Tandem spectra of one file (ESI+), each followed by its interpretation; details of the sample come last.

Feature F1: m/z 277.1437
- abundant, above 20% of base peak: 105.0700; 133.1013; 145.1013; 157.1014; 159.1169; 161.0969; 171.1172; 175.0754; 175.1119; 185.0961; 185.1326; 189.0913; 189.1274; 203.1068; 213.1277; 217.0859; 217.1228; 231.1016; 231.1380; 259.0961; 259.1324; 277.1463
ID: Fragments: 259.1324 C16H19O3+, 231.1380 C15H19O2+, 171.1172 C13H15+, 157.1014 C12H13+. Level 3: related to the [M+H]+ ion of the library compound, CC(C(=O)O)=C1CCC2(C)CCC(=O)C(C)C2C1=O, with +C (+12.0000 Da). Ion C16H21O4+, neutral C16H20O4. The link is tentative. Retention 0.2 min.

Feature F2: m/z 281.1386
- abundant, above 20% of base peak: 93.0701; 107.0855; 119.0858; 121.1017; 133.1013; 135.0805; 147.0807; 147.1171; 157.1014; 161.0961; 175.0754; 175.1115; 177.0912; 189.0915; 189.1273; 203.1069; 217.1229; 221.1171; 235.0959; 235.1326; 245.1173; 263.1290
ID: Fragments: 263.1290 C15H19O4+, 217.1229 C14H17O2+. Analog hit: parthenolide | C=C1C(=O)OC2C1CCC(C)=CCCC1(C)OC21 | [M+H]+ | delta +31.9898 | +O2. That gives C15H20O5 ([M+H]+). The formula is firmer than the structure. Retention 0.3 min.

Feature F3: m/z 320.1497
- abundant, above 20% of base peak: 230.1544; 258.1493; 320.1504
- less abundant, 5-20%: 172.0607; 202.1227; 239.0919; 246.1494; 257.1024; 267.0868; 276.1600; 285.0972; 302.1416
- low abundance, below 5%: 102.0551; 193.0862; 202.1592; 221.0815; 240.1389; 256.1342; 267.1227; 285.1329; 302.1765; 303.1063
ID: Peaks explained: 276.1600 C16H22NO3+, 258.1493 C16H20NO2+, 246.1494 C15H20NO2+, 239.0919 C12H15O5+, 230.1544 C15H20NO+, 172.0607 C7H10NO4+. Likely formula C17H21NO5 ([M+H]+, ion C17H22NO5+). Retention 2.9 min.

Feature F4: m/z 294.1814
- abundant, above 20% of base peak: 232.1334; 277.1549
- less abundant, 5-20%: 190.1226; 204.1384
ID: Assigned ions: 277.1549 C15H21N2O3+, 232.1334 C14H18NO2+, 204.1384 C13H18NO+, 190.1226 C12H16NO+. Composition C15H24N3O3+; not identified further. Retention 4.4 min.

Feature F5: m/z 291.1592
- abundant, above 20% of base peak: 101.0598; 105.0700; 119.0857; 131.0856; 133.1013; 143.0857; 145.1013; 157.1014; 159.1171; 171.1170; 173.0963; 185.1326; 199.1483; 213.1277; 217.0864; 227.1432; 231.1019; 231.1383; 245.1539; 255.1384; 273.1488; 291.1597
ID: Assigned ions: 273.1488 C17H21O3+, 245.1539 C16H21O2+. Level 3: related to the [M+H]+ ion of Damsin, C=C1C(=O)OC2C1CCC(C)C1CCC(=O)C12C, with +C2H2O (+42.0106 Da). So [M+H]+ of C17H22O4. Treat the relationship as a lead only. Retention 6.5 min.

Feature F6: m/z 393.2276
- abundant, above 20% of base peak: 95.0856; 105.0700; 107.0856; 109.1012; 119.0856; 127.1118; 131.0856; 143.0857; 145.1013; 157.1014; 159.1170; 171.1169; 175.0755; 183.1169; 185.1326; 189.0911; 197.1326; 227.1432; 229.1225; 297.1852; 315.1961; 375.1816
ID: Composition C22H33O6+; not identified further. Retention 6.6 min.

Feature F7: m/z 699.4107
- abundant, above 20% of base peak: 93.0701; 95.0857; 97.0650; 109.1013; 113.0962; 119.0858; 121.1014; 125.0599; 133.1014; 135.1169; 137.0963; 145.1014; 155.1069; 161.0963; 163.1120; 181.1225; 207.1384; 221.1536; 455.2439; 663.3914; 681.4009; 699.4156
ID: Best ion formula, uncertain: C40H59O10+. Retention 7.2 min.

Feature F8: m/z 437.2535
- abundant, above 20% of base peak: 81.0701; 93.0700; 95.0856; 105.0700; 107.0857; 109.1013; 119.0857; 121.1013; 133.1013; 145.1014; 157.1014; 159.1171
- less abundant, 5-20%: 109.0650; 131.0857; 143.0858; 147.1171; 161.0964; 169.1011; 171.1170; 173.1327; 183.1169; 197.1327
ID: Fragments: 109.1013 C8H13+, 107.0857 C8H11+, 81.0701 C6H9+. Likely formula C24H36O7 ([M+H]+, ion C24H37O7+). Retention 7.2 min.

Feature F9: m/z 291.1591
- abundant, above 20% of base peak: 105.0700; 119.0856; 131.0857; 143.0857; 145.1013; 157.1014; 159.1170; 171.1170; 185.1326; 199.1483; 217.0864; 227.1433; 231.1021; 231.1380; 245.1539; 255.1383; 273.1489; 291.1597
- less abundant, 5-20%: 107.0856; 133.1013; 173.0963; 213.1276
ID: Main product ions: 273.1489 C17H21O3+, 245.1539 C16H21O2+. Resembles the [M+H]+ spectrum of Damsin (C=C1C(=O)OC2C1CCC(C)C1CCC(=O)C12C, m/z 249.1485); the precursor differs by +C2H2O. Likely C17H22O4, observed as [M+H]+. The scaffold is a hypothesis. Retention 8.0 min.

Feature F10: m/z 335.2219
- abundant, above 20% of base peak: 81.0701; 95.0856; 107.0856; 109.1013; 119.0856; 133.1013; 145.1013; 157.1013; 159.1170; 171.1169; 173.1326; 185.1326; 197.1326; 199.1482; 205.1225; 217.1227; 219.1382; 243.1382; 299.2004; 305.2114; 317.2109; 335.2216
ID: Main product ions: 317.2109 C20H29O3+, 305.2114 C19H29O3+, 299.2004 C20H27O2+, 173.1326 C13H17+, 95.0856 C7H11+, 81.0701 C6H9+. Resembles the [M+H-H2O]+ spectrum of kamebakaurinin (C=C1C(=O)C23C(O)CC4C(C)(C)CCCC4(CO)C2C(O)CC1C3O, m/z 333.2060); the precursor differs by +H2. Ion formula C20H31O4+. The formula is firmer than the structure. Retention 8.2 min.

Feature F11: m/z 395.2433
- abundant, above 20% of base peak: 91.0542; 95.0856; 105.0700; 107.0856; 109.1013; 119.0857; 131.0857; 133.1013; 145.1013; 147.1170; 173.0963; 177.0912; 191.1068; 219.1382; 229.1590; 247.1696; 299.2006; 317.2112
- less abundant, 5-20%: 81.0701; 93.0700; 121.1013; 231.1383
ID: Fragment formulas: 317.2112 C20H29O3+, 299.2006 C20H27O2+, 247.1696 C16H23O2+. Likely formula C22H34O6 ([M+H]+, ion C22H35O6+). Likely class: Prenol lipids. Retention 8.3 min.

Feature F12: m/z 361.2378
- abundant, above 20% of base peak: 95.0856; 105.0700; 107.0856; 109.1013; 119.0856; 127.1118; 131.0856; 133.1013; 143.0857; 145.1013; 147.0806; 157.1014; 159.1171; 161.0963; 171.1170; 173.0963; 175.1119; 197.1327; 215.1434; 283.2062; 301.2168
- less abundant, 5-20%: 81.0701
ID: Main product ions: 161.0963 C11H13O+, 127.1118 C8H15O+. Composition C22H33O4+; not identified further. Retention 8.3 min.

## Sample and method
Source given for the study: environmental samples
Instrument: Q Exactive
Study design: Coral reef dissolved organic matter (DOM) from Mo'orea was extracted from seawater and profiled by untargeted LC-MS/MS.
Method: Q Exactive LC-MS/MS, PPL extract
Material: seawater DOM (PPL extract)
Setting: coral reef, Mo'orea
Study: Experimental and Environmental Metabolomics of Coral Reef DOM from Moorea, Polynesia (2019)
